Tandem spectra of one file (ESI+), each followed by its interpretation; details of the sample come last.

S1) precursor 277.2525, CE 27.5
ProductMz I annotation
55.0551 144 C4H7+
67.0550 625 C5H7+
69.0706 166 C5H9+
79.0549 195 C6H7+ (loss of C13H26O)
81.0705 999 C6H9+ (loss of C13H24O)
83.0862 108 C6H11+ (loss of C13H22O)
91.0548 99 C7H7+ (loss of C12H26O)
93.0704 191 C7H9+ (loss of C12H24O)
95.0860 862 C7H11+ (loss of C12H22O)
105.0703 107 C8H9+ (loss of C11H24O)
107.0859 119 C8H11+ (loss of C11H22O)
109.1015 450 C8H13+ (loss of C11H20O)
119.0858 96 C9H11+ (loss of C10H22O)
121.1014 138 C9H13+ (loss of C10H20O)
123.1170 221 C9H15+ (loss of C10H18O)
137.1324 103 C10H17+ (loss of C9H16O)
259.2419 229 C19H31+ (loss of H2O)
277.2526 700 precursor
Call: The ion is C19H33O+.
Possible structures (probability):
CCCCCC(O)C=CC=CCCCCCCCC(C)=O as [M+H-H2O]+ (in silico) (0.12)
5alpha-Androstan-3beta-ol, CC12CCCC1C1CCC3CC(O)CCC3(C)C1CC2 as [M+H]+ (0.03)
not listed (0.85)

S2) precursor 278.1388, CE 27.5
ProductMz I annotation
85.0290 261 C4H5O2+ (loss of C11H15NO2)
132.0807 30
133.0889 51
148.1120 794 C10H14N+ (loss of C5H6O4)
278.1386 999 precursor
Call: The ion is C15H20NO4+.

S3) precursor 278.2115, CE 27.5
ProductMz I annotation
67.0550 60 C5H7+
69.0706 241 C5H9+
79.0548 53 C6H7+ (loss of C11H21NO2)
81.0705 103 C6H9+ (loss of C11H19NO2)
86.0970 999 C5H12N+ (loss of C12H16O2)
91.0547 87 C7H7+ (loss of C10H21NO2)
93.0703 201 C7H9+ (loss of C10H19NO2)
95.0496 56 C6H7O+ (loss of C11H21NO)
105.0702 139 C8H9+ (loss of C9H19NO2)
107.0859 61 C8H11+ (loss of C9H17NO2)
109.0651 125 C7H9O+ (loss of C10H19NO)
128.1071 129 C7H14NO+ (loss of C10H14O)
133.1012 238 C10H13+ (loss of C7H15NO2)
147.1167 101 C11H15+ (loss of C6H13NO2)
151.1116 454 C10H15O+ (loss of C7H13NO)
210.1486 57 C12H20NO2+ (loss of C5H8)
260.2006 71 C17H26NO+ (loss of H2O)
278.2112 431 precursor
Call: The ion is C17H28NO2+.

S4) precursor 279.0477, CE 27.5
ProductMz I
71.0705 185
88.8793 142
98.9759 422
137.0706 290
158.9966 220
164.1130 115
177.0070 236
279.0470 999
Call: No annotation.

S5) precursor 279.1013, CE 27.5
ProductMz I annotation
57.0708 36
67.0550 178 C5H7+
69.0706 36
79.0548 50 C6H7+
81.0705 160 C6H9+ (loss of C12H6O3)
93.0704 51 C7H9+ (loss of C11H6O3)
95.0860 145
109.1015 71
123.1170 37
149.0234 107 C8H5O3+ (loss of C10H10)
189.0696 80 C15H9+ (loss of C3H6O3)
190.0776 387 C15H10+•
205.1011 427 C16H13+ (loss of C2H2O3)
218.0724 97
233.0959 618 C17H13O+ (loss of CH2O2)
261.0909 999 C18H13O2+ (loss of H2O)
262.0945 41
279.0991 94 precursor
Call: Ion C18H15O3+, likely [M+H]+ of C18H14O3; structure open.
Possible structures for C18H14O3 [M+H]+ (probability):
Dihydrotanshinone i, Cc1cccc2c3c(ccc12)C1=C(C(=O)C3=O)C(C)CO1 (0.13)
not listed (0.87)

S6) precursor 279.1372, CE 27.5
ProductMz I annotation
55.0551 361 C4H7+
57.0708 53 C4H9+
58.9958 162 C2H3S+
76.0222 43 C2H6NS+
83.0861 283 C6H11+ (loss of C5H12N2O4S)
85.0290 50 C4H5O2+ (loss of C7H18N2O2S)
86.9905 140 C3H3OS+ (loss of C8H20N2O3)
88.0224 37
116.0167 587 C4H6NOS+ (loss of C7H17NO3)
144.0114 254 C5H6NO2S+ (loss of C6H17NO2)
148.1123 37
149.0233 400 C8H5O3+ (loss of C3H18N2OS)
149.1156 63
150.0916 59 C9H12NO+ (loss of C2H11NO3S)
159.0839 88 C8H15OS+ (loss of C3H8N2O3)
162.0219 999 C5H8NO3S+ (loss of C6H15NO)
262.1109 183 C11H20NO4S+ (loss of NH3)
Call: The ion is C11H23N2O4S+. Class: Carboxylic acids and derivatives.

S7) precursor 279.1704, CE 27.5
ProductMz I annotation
69.0707 118 C5H9+
86.0970 999 C5H12N+ (loss of C10H11NO3)
98.9758 32
120.0810 104 C8H10N+ (loss of C7H13NO3)
149.0234 203 C8H5O3+ (loss of C7H18N2)
166.0863 52 C9H12NO2+ (loss of C6H11NO)
Call: Ion C15H23N2O3+, likely [M+H]+ of C15H22N2O3; structure open.
Possible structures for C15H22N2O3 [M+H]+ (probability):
H-Ile-Phe, CCC(C)C(N)C(=O)NC(Cc1ccccc1)C(=O)O (0.17)
H-Leu-Phe-OH, CC(C)CC(N)C(=O)NC(Cc1ccccc1)C(=O)O (0.06)
not listed (0.77)

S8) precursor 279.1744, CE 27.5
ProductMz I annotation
121.0650 69 C8H9O+ (loss of C12H14)
171.1167 177 C13H15+ (loss of C7H8O)
181.1013 65 C14H13+ (loss of C6H10O)
185.1324 65 C14H17+ (loss of C6H6O)
195.1168 81 C15H15+ (loss of C5H8O)
197.1325 100 C15H17+ (loss of C5H6O)
207.1169 83 C16H15+ (loss of C4H8O)
209.0962 235 C15H13O+ (loss of C5H10)
209.1314 64
221.1319 63 C17H17+ (loss of C3H6O)
223.1118 125 C16H15O+ (loss of C4H8)
235.1119 96 C17H15O+ (loss of C3H8)
236.1194 75 C17H16O+•
237.1271 118 C17H17O+ (loss of C3H6)
249.1272 70 C18H17O+ (loss of C2H6)
250.1348 83 C18H18O+•
261.1637 78 C20H21+ (loss of H2O)
279.1742 999 precursor
Call: The ion is C20H23O+.

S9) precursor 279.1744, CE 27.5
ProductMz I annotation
81.0341 171 C5H5O+ (loss of C15H18)
119.0858 101 C9H11+ (loss of C11H12O)
149.0233 186
171.1167 232 C13H15+ (loss of C7H8O)
190.0777 96 C15H10+•
197.1324 285 C15H17+ (loss of C5H6O)
205.1011 183 C16H13+ (loss of C4H10O)
207.1166 138 C16H15+ (loss of C4H8O)
209.0961 156 C15H13O+ (loss of C5H10)
221.1322 103 C17H17+ (loss of C3H6O)
223.1119 136 C16H15O+ (loss of C4H8)
233.0963 199
235.1117 122 C17H15O+ (loss of C3H8)
237.1275 96 C17H17O+ (loss of C3H6)
250.1349 142 C18H18O+•
261.0912 176
261.1633 135 C20H21+ (loss of H2O)
279.1742 999 precursor
Call: The ion is C20H23O+.

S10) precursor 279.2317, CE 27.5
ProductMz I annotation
55.0551 79 C4H7+
67.0550 999 C5H7+
69.0707 67 C5H9+
79.0548 138 C6H7+
81.0705 977 C6H9+ (loss of C12H22O2)
83.0860 71 C6H11+ (loss of C12H20O2)
93.0704 120 C7H9+ (loss of C11H22O2)
95.0860 748 C7H11+ (loss of C11H20O2)
107.0859 68 C8H11+ (loss of C10H20O2)
109.1015 233 C8H13+ (loss of C10H18O2)
121.1012 86 C9H13+ (loss of C9H18O2)
123.1171 130 C9H15+ (loss of C9H16O2)
135.1167 60 C10H15+ (loss of C8H16O2)
137.1325 121 C10H17+ (loss of C8H14O2)
149.0232 126
173.1329 69
219.0568 69
279.2314 184 precursor
Call: The ion is C18H31O2+. Class: Fatty Acyls.

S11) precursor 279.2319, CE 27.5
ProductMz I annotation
55.0551 91 C4H7+
67.0550 963 C5H7+
69.0707 103 C5H9+
79.0549 146 C6H7+
81.0705 999 C6H9+ (loss of C12H22O2)
83.0862 50 C6H11+ (loss of C12H20O2)
91.0547 47 C7H7+ (loss of C11H24O2)
93.0704 137 C7H9+ (loss of C11H22O2)
95.0860 812 C7H11+ (loss of C11H20O2)
107.0859 83 C8H11+ (loss of C10H20O2)
109.1015 470 C8H13+ (loss of C10H18O2)
121.1014 74 C9H13+ (loss of C9H18O2)
123.1171 253 C9H15+ (loss of C9H16O2)
135.1169 46 C10H15+ (loss of C8H16O2)
137.1325 88 C10H17+ (loss of C8H14O2)
149.0233 49
261.2217 42 C18H29O+ (loss of H2O)
279.2318 368 precursor
Call: The ion is C18H31O2+. Class: Fatty Acyls.

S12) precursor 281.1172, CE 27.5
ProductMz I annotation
179.0856 38 C14H11+ (loss of C4H6O3)
191.0856 57 C15H11+ (loss of C3H6O3)
192.0933 383 C15H12+•
193.1008 47
202.0775 113 C16H10+•
207.0812 45
207.1167 162 C16H15+ (loss of C2H2O3)
217.1012 91 C17H13+ (loss of CH2O2 + H2O)
219.0801 36
220.0882 189 C16H12O+•
221.0959 35
235.1116 999 C17H15O+ (loss of CH2O2)
236.1149 45
263.1066 479 C18H15O2+ (loss of H2O)
281.1172 122 precursor
Call: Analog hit: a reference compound | C=C1COc2c1c(O)c(O)c1c2ccc2c(C)cccc21 | [M+H]+ | delta +2.0157 | +H2. So [M+H]+ of C18H16O3. Reads as two more hydrogens (a reduced form). The scaffold is a hypothesis. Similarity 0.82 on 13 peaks.

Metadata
Species named by the depositors: Leonurus japonicus
MS platform: Q Exactive
Title: Reference metabolome of Leonurus japonicus, several tissues, redundant spectra removed
